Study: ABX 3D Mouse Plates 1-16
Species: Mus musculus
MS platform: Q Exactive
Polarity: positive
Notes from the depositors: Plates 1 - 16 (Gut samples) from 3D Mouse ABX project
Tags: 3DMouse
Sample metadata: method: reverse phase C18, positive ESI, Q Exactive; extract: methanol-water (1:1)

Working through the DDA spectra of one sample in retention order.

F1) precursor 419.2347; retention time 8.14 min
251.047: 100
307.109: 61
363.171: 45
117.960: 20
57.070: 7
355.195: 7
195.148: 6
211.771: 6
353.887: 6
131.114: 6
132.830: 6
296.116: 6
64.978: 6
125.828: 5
C24H36O4P+; most likely C24H35O4P as [M+H]+. No structure assigned. (p = 0.96).
Structure candidates for C24H35O4P [M+H]+, most likely first: CC(C)(C)c1ccc(OP(=O)(O)Oc2ccccc2C(C)(C)C)c(C(C)(C)C)c1: 22%; CC(C)(C)c1ccc(OP(=O)(O)Oc2ccc(C(C)(C)C)cc2C(C)(C)C)cc1 (in silico): 5%; other: 73%

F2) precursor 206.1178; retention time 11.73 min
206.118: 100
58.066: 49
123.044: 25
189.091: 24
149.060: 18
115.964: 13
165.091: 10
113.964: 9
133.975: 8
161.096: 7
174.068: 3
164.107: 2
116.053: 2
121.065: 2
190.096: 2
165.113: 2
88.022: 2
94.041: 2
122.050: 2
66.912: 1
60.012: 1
Peaks explained: 189.091 C12H13O2+, 165.091 C10H13O2+, 161.096 C11H13O+, 149.060 C9H9O2+, 123.044 C7H7O2+, 58.066 C3H8N+. Ion formula C12H16NO2+; adduct and structure open. (p = 0.99)

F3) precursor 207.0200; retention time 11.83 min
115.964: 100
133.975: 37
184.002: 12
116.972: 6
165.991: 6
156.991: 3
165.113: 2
No annotation.

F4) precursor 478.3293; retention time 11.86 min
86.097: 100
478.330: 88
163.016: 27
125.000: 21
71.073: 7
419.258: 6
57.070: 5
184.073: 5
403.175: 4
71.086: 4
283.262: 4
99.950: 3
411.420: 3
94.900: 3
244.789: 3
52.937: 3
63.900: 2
Lipid LPC 16:0 (C24H50NO7P, [M+H-H2O]+); chains and positions are not fixed. (p = 0.92)

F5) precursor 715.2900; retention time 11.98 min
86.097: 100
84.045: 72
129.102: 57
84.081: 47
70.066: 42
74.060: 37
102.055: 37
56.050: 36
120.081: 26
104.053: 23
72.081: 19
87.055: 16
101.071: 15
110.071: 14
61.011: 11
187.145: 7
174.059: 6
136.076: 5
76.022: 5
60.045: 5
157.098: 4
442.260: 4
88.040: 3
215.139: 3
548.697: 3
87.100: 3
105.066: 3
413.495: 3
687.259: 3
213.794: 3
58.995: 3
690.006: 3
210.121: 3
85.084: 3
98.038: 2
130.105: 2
Peaks explained: 129.102 C6H13N2O+, 86.097 C5H12N+, 84.045 C4H6NO+. Formula only (level 4): ion C24H51N4O18S+; adduct uncertain.
